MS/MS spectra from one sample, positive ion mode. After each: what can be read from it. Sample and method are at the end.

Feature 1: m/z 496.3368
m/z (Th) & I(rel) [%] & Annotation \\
86.096 & 9 & C5H12N+ \\
124.999 & 10 & C2H6O4P+ \\
184.073 & 100 & C5H15NO4P+ \\
185.076 & 5 &  \\
496.339 & 18 & C24H51NO7P+ (precursor) \\
Assignment: Composition C24H51NO7P+; not identified further. Retention time: 8.5 min.

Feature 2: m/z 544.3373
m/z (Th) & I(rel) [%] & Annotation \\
60.081 & 2 &  \\
86.096 & 10 & C5H12N+ \\
104.107 & 2 &  \\
125.000 & 13 & C2H6O4P+ \\
184.073 & 100 & C5H15NO4P+ \\
185.076 & 5 &  \\
544.340 & 18 & C28H51NO7P+ (precursor) \\
Assignment: Lipid: LPC 20:4 (C28H50NO7P, [M+H]+). Retention time: 8.2 min.

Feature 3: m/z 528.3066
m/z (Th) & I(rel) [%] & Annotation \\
57.034 & 4 & C3H5O+ \\
67.054 & 8 & C5H7+ \\
81.070 & 10 & C6H9+ \\
91.053 & 5 & C7H7+ \\
93.070 & 13 & C7H9+ \\
95.086 & 6 & C7H11+ \\
105.069 & 5 & C8H9+ \\
107.086 & 4 &  \\
119.085 & 9 & C9H11+ \\
385.273 & 15 &  \\
386.275 & 8 &  \\
387.290 & 100 & C25H39O3+ (loss of C2H8NO4P) \\
388.293 & 19 &  \\
528.311 & 16 & C27H47NO7P+ (precursor) \\
Assignment: Fragments are those of a lysophosphatidylethanolamine. Mass fits LPE 22:5, C27H46NO7P, as [M+H]+. Retention time: 8.4 min.

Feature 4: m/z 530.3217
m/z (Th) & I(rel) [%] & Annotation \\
67.054 & 6 & C5H7+ \\
79.054 & 10 & C6H7+ \\
81.070 & 9 & C6H9+ \\
83.086 & 4 &  \\
91.054 & 7 & C7H7+ \\
93.070 & 8 & C7H9+ \\
95.085 & 14 & C7H11+ \\
107.085 & 8 & C8H11+ \\
119.086 & 6 & C9H11+ \\
121.103 & 4 &  \\
389.305 & 100 & C25H41O3+ (loss of C2H8NO4P) \\
390.308 & 33 &  \\
391.311 & 5 &  \\
530.324 & 7 & C27H49NO7P+ (precursor) \\
Assignment: [M+H]+ of LPE 22:4, C27H48NO7P (rule-based lipid annotation). The chain is known only by its carbons and double bonds. Retention time: 8.8 min.

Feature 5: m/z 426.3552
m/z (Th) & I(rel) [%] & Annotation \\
55.054 & 2 &  \\
57.033 & 3 & C3H5O+ \\
60.081 & 4 & C3H10N+ \\
67.053 & 2 &  \\
69.070 & 1 &  \\
85.028 & 64 & C4H5O2+ \\
86.032 & 2 &  \\
95.084 & 2 &  \\
144.102 & 5 & C7H14NO2+ \\
367.284 & 4 & C22H39O4+ (loss of C3H9N) \\
368.288 & 1 &  \\
426.358 & 100 & C25H48NO4+ (precursor) \\
Assignment: Composition C25H48NO4+; not identified further. Retention time: 8.4 min.

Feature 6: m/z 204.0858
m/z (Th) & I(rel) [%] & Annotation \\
58.065 & 3 &  \\
60.081 & 12 & C3H10N+ (loss of C5H4O5) \\
85.028 & 100 & C4H5O2+ (loss of C4H9NO3) \\
86.097 & 3 &  \\
98.984 & 2 &  \\
101.016 & 2 &  \\
144.101 & 5 &  \\
145.049 & 10 & C6H9O4+ (loss of C2H5NO) \\
Assignment: Composition C8H14NO5+; not identified further. Retention time: 1.1 min.

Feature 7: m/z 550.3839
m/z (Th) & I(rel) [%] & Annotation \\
60.081 & 6 & C3H10N+ \\
86.096 & 27 & C5H12N+ \\
104.107 & 57 & C5H14NO+ \\
105.109 & 3 &  \\
125.000 & 23 & C2H6O4P+ \\
149.058 & 4 &  \\
166.062 & 4 & C5H13NO3P+ \\
184.073 & 100 & C5H15NO4P+ \\
185.075 & 5 &  \\
550.387 & 85 & C28H57NO7P+ (precursor) \\
Assignment: lysophosphatidylcholine; LPC 20:1; C28H56NO7P; [M+H]+. The chain is known only by its carbons and double bonds. Retention time: 9.6 min.

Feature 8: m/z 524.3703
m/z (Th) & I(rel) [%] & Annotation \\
86.096 & 12 & C5H12N+ \\
104.107 & 2 &  \\
125.000 & 11 & C2H6O4P+ \\
184.073 & 100 & C5H15NO4P+ \\
185.077 & 5 &  \\
524.370 & 21 & C26H55NO7P+ (precursor) \\
Assignment: Level 3: LPC 18:0 | C26H54NO7P | [M+H]+. The spectrum gives chain length, not branching or attachment site. Retention time: 9.3 min.

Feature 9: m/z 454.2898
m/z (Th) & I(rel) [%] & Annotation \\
44.050 & 16 & C2H6N+ \\
57.070 & 7 & C4H9+ \\
62.060 & 8 & C2H8NO+ \\
71.084 & 4 &  \\
85.027 & 5 &  \\
141.114 & 4 &  \\
216.064 & 7 &  \\
282.279 & 10 & C18H36NO+ (loss of C3H9O6P) \\
313.274 & 100 & C19H37O3+ (loss of C2H8NO4P) \\
314.277 & 14 &  \\
393.239 & 8 & C19H38O6P+ (loss of C2H7NO) \\
436.283 & 16 & C21H43NO6P+ (loss of H2O) \\
452.374 & 13 &  \\
454.293 & 19 & C21H45NO7P+ (precursor) \\
Assignment: [M+H]+ of LPE 16:0, C21H44NO7P (rule-based lipid annotation). Retention time: 8.6 min.

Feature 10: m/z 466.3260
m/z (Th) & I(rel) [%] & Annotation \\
44.049 & 12 & C2H6N+ \\
55.055 & 8 & C4H7+ \\
67.054 & 5 & C5H7+ \\
84.080 & 7 & C5H10N+ \\
95.084 & 10 &  \\
98.985 & 11 & H4O4P+ \\
131.085 & 5 & C10H11+ \\
155.009 & 14 & C3H8O5P+ \\
223.061 & 6 &  \\
294.315 & 34 & C20H40N+ (loss of C3H9O6P) \\
312.327 & 20 & C20H42NO+ (loss of C3H7O5P) \\
448.318 & 9 & C23H47NO5P+ (loss of H2O) \\
449.322 & 5 &  \\
466.329 & 100 & C23H49NO6P+ (precursor) \\
Assignment: C23H49NO6P+; most likely C23H48NO6P as [M+H]+. No structure assigned. Retention time: 9.6 min.

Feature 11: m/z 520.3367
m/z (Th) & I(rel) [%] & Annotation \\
60.081 & 5 & C3H10N+ \\
71.073 & 3 &  \\
86.096 & 22 & C5H12N+ \\
95.086 & 2 &  \\
98.984 & 2 &  \\
104.107 & 58 & C5H14NO+ \\
105.110 & 3 &  \\
124.999 & 16 & C2H6O4P+ \\
166.063 & 4 & C5H13NO3P+ \\
184.073 & 80 & C5H15NO4P+ \\
185.077 & 5 &  \\
502.329 & 3 &  \\
520.339 & 100 & C26H51NO7P+ (precursor) \\
Assignment: LPC 18:2, C26H50NO7P, [M+H]+; lysophosphatidylcholine by its class-specific fragments. The chain is known only by its carbons and double bonds. Retention time: 8.4 min.

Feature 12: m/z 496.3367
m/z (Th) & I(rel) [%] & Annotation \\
86.096 & 12 & C5H12N+ \\
125.000 & 13 & C2H6O4P+ \\
184.073 & 100 & C5H15NO4P+ \\
185.077 & 5 &  \\
496.340 & 20 & C24H51NO7P+ (precursor) \\
Assignment: Composition C24H51NO7P+; not identified further. Retention time: 8.5 min.

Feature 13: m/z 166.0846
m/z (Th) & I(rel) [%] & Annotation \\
51.023 & 3 &  \\
77.038 & 21 & C6H5+ phenyl \\
79.055 & 2 &  \\
84.960 & 3 &  \\
91.054 & 5 & C7H7+ benzyl/tropylium \\
93.070 & 3 &  \\
103.054 & 21 & C8H7+ (loss of CH5NO2) \\
104.058 & 3 &  \\
105.044 & 4 &  \\
107.049 & 2 &  \\
120.081 & 100 & C8H10N+ phenylalanine immonium \\
121.084 & 8 &  \\
131.049 & 2 &  \\
Assignment: Phenylalanine, NC(Cc1ccccc1)C(=O)O; C9H11NO2, [M+H]+. No standard was run. Retention time: 1.3 min.
Chance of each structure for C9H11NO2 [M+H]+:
  0.93 Phenylalanine, NC(Cc1ccccc1)C(=O)O
  0.07 none of these

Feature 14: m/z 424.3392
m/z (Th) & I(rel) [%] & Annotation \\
55.054 & 3 & C4H7+ \\
60.081 & 6 & C3H10N+ \\
67.053 & 2 &  \\
69.070 & 4 & C5H9+ \\
79.054 & 1 &  \\
81.070 & 3 & C6H9+ \\
85.028 & 50 & C4H5O2+ \\
86.032 & 2 &  \\
91.055 & 1 &  \\
95.085 & 3 & C7H11+ \\
97.102 & 2 &  \\
119.086 & 1 &  \\
144.102 & 3 & C7H14NO2+ \\
424.342 & 100 & C25H46NO4+ (precursor) \\
Assignment: Composition C25H46NO4+; not identified further. Retention time: 8.0 min.

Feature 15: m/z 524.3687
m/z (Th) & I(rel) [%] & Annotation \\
60.081 & 5 & C3H10N+ \\
86.096 & 19 & C5H12N+ \\
104.107 & 55 & C5H14NO+ \\
105.110 & 3 &  \\
125.000 & 18 & C2H6O4P+ \\
166.063 & 5 & C5H13NO3P+ \\
184.073 & 83 & C5H15NO4P+ \\
185.076 & 5 &  \\
506.360 & 3 &  \\
524.371 & 100 & C26H55NO7P+ (precursor) \\
Assignment: lysophosphatidylcholine; LPC 18:0; C26H54NO7P; [M+H]+. The spectrum gives chain length, not branching or attachment site. Retention time: 9.5 min.

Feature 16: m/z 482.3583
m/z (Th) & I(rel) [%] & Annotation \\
44.049 & 3 &  \\
60.081 & 5 &  \\
86.096 & 28 & C5H12N+ \\
98.984 & 6 & H4O4P+ \\
104.107 & 100 & C5H14NO+ \\
105.110 & 3 &  \\
125.000 & 40 & C2H6O4P+ \\
166.063 & 11 & C5H13NO3P+ \\
184.073 & 29 & C5H15NO4P+ \\
185.077 & 4 &  \\
339.289 & 7 &  \\
340.294 & 2 &  \\
480.344 & 20 &  \\
482.360 & 85 & C24H53NO6P+ (precursor) \\
Assignment: LPC O-16:0, C24H52NO6P, [M+H]+ (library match). The spectrum gives chain length, not branching or attachment site. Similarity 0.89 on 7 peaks. Retention time: 8.9 min.

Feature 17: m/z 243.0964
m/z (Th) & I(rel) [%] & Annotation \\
54.033 & 5 &  \\
73.027 & 5 & C3H5O2+ (loss of C7H10N2O3) \\
99.044 & 10 & C5H7O2+ (loss of C5H8N2O3) \\
110.024 & 19 & C5H4NO2+ (loss of C5H11NO3) \\
117.054 & 11 & C5H9O3+ (loss of C5H6N2O2) \\
127.050 & 100 & C5H7N2O2+ (loss of C5H8O3) \\
128.054 & 7 &  \\
Assignment: C10H14N2O5, seen as [M+H]+. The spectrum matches Thymidine, C1(O)CC(n2cc(C)c(=O)[nH]c2=O)OC1CO (MSI level 2). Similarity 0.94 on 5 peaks. Retention time: 1.6 min.

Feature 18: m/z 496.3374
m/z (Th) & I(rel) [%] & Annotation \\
60.081 & 4 & C3H10N+ \\
71.073 & 1 &  \\
86.096 & 18 & C5H12N+ \\
104.107 & 46 & C5H14NO+ \\
105.110 & 2 &  \\
125.000 & 15 & C2H6O4P+ \\
166.062 & 4 & C5H13NO3P+ \\
184.073 & 65 & C5H15NO4P+ \\
185.076 & 3 &  \\
478.330 & 4 & C24H49NO6P+ (loss of H2O) \\
496.341 & 100 & C24H51NO7P+ (precursor) \\
Assignment: Lipid: LPC 16:0 (C24H50NO7P, [M+H]+). Retention time: 8.7 min.

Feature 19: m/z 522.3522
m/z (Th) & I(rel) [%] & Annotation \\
86.096 & 11 & C5H12N+ \\
104.107 & 10 & C5H14NO+ \\
125.000 & 10 & C2H6O4P+ \\
184.073 & 100 & C5H15NO4P+ \\
185.078 & 5 &  \\
522.355 & 16 & C26H53NO7P+ (precursor) \\
Assignment: Level 3: LPC 18:1 | C26H52NO7P | [M+H]+. The chain is known only by its carbons and double bonds. Retention time: 8.7 min.

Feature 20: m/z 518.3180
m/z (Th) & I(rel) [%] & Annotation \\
57.070 & 4 & C4H9+ \\
71.073 & 4 &  \\
85.101 & 3 & C6H13+ \\
86.096 & 16 & C5H12N+ \\
104.107 & 81 & C5H14NO+ \\
105.109 & 3 &  \\
146.982 & 18 & C2H5NaO4P+ \\
184.073 & 5 &  \\
313.273 & 13 & C19H37O3+ \\
459.249 & 14 & C21H41NaO7P+ (loss of C3H9N) \\
460.251 & 3 &  \\
515.314 & 7 &  \\
515.818 & 5 &  \\
518.322 & 100 &  \\
Assignment: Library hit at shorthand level: LPC 16:0 | C24H50NO7P | [M+Na]+. Retention time: 8.6 min.

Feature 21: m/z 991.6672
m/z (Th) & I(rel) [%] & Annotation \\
86.097 & 2 &  \\
104.107 & 31 & C5H14NO+ \\
184.073 & 27 & C5H15NO4P+ \\
185.079 & 2 &  \\
478.330 & 4 &  \\
496.340 & 100 &  \\
497.343 & 15 &  \\
498.345 & 3 &  \\
991.673 & 29 & C48H101N2O14P2+ (precursor) \\
Assignment: Composition C48H101N2O14P2+; not identified further. Retention time: 8.7 min.

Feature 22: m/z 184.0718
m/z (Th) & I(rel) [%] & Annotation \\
56.049 & 13 & C3H6N+ (loss of C2H9O4P) \\
58.065 & 13 & C3H8N+ dimethyliminium \\
60.081 & 14 & C3H10N+ protonated trimethylamine \\
71.073 & 22 &  \\
77.038 & 8 &  \\
80.974 & 25 & H2O3P+ (loss of C5H13NO) \\
86.096 & 87 & C5H12N+ (loss of H3PO4) \\
91.054 & 15 &  \\
98.984 & 65 & H4O4P+ (loss of C5H11N) \\
123.044 & 16 &  \\
125.000 & 100 & C2H6O4P+ (loss of C3H9N) \\
136.076 & 33 &  \\
166.063 & 9 & C5H13NO3P+ (loss of H2O) \\
184.073 & 98 & C5H15NO4P+ (precursor) \\
Assignment: Phosphocholine, C[N+](C)(C)CCOP(=O)([O-])O; C5H15NO4P, [M]+. No standard was run. Retention time: 0.7 min.
Chance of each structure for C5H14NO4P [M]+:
  0.94 Phosphocholine, C[N+](C)(C)CCOP(=O)([O-])O
  0.06 none of these

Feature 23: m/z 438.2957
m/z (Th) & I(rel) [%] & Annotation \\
44.049 & 24 &  \\
55.053 & 4 &  \\
69.070 & 6 &  \\
84.080 & 8 & C5H10N+ \\
98.984 & 9 & H4O4P+ \\
155.010 & 9 & C3H8O5P+ \\
198.052 & 4 & C5H13NO5P+ \\
266.284 & 36 & C18H36N+ (loss of C3H9O6P) \\
267.288 & 6 &  \\
284.295 & 16 & C18H38NO+ (loss of C3H7O5P) \\
285.300 & 5 &  \\
364.262 & 4 & C18H39NO4P+ (loss of C3H6O2) \\
420.287 & 13 & C21H43NO5P+ (loss of H2O) \\
438.299 & 100 & C21H45NO6P+ (precursor) \\
Assignment: C21H44NO6P, [M+H]+: LPE O-16:1 or an isomer (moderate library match). Double-bond position and branching are not determined. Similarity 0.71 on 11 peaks. Retention time: 8.9 min.

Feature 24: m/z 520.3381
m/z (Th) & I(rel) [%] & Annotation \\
86.096 & 10 & C5H12N+ \\
104.106 & 2 &  \\
125.000 & 10 & C2H6O4P+ \\
184.074 & 100 & C5H15NO4P+ \\
185.077 & 4 &  \\
520.340 & 14 & C26H51NO7P+ (precursor) \\
Assignment: Level 3: LPC 18:2 | C26H50NO7P | [M+H]+. The chain is known only by its carbons and double bonds. Retention time: 8.3 min.

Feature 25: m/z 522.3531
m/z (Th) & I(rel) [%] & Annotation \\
60.080 & 4 & C3H10N+ \\
86.096 & 24 & C5H12N+ \\
104.107 & 57 & C5H14NO+ \\
105.110 & 2 &  \\
125.000 & 24 & C2H6O4P+ \\
166.063 & 5 & C5H13NO3P+ \\
184.073 & 100 & C5H15NO4P+ \\
185.077 & 6 &  \\
504.347 & 3 &  \\
522.356 & 79 & C26H53NO7P+ (precursor) \\
Assignment: LPC 18:1, C26H52NO7P, [M+H]+; lysophosphatidylcholine by its class-specific fragments. Retention time: 8.8 min.

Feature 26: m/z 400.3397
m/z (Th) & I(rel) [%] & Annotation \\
57.033 & 1 &  \\
57.069 & 1 &  \\
60.081 & 5 & C3H10N+ \\
85.028 & 44 & C4H5O2+ \\
86.031 & 2 &  \\
144.102 & 2 & C7H14NO2+ \\
239.236 & 1 &  \\
341.268 & 9 & C20H37O4+ (loss of C3H9N) \\
342.272 & 1 &  \\
400.342 & 100 & C23H46NO4+ (precursor) \\
Assignment: Composition C23H46NO4+; not identified further. Retention time: 8.2 min.

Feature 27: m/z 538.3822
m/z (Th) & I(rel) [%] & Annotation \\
60.080 & 5 & C3H10N+ \\
86.096 & 30 & C5H12N+ \\
104.106 & 67 & C5H14NO+ \\
105.109 & 7 &  \\
124.999 & 19 & C2H6O4P+ \\
166.063 & 5 & C5H13NO3P+ \\
184.073 & 100 & C5H15NO4P+ \\
538.385 & 76 & C27H57NO7P+ (precursor) \\
Assignment: Level 3: LPC 19:0 | C27H56NO7P | [M+H]+. The spectrum gives chain length, not branching or attachment site. Retention time: 9.8 min.

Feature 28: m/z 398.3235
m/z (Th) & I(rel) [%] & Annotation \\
55.054 & 3 & C4H7+ \\
60.080 & 6 & C3H10N+ \\
67.054 & 3 & C5H7+ \\
85.028 & 44 & C4H5O2+ \\
339.254 & 7 & C20H35O4+ (loss of C3H9N) \\
398.326 & 100 & C23H44NO4+ (precursor) \\
Assignment: Lipid: CAR 16:1 (C23H43NO4, [M+H]+). Retention time: 7.9 min.

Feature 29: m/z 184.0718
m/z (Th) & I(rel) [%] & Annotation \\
56.049 & 8 & C3H6N+ (loss of C2H9O4P) \\
58.065 & 6 & C3H8N+ (loss of C2H7O4P) \\
60.081 & 13 & C3H10N+ (loss of C2H5O4P) \\
71.073 & 15 &  \\
80.973 & 20 & H2O3P+ (loss of C5H13NO) \\
86.096 & 66 & C5H12N+ (loss of H3PO4) \\
91.054 & 18 &  \\
98.984 & 45 & H4O4P+ (loss of C5H11N) \\
104.108 & 6 & C5H14NO+ (loss of HPO3) \\
119.048 & 8 &  \\
123.044 & 15 &  \\
125.000 & 100 & C2H6O4P+ (loss of C3H9N) \\
136.075 & 27 &  \\
184.073 & 97 & C5H15NO4P+ (precursor) \\
Assignment: Composition C5H15NO4P+; not identified further. Retention time: 0.8 min.

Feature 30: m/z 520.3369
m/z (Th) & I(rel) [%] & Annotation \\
60.081 & 2 &  \\
86.096 & 19 & C5H12N+ \\
125.000 & 15 & C2H6O4P+ \\
184.073 & 100 & C5H15NO4P+ \\
185.076 & 4 &  \\
520.341 & 17 & C26H51NO7P+ (precursor) \\
Assignment: Lipid LPC 18:2 (C26H50NO7P, [M+H]+), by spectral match. Double-bond position and branching are not determined. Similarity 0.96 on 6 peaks. Retention time: 8.2 min.

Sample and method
Organism: Mus musculus
Mass spectrometer: impact II
Preparation in this study: 10 mg tissue extracted with acetonitrile:methanol:water 2:2:1, dried, resuspended in acetonitrile-water 1:1; RP C18 UHPLC (BEH C18) on Bruker Impact II QTOF, positive mode.
Run details: method: reversed-phase C18, positive mode, Impact II QTOF
Study: Analysis of dietary 13C6 isotope tracing through untargeted metabolomics - Reversephasepositive part
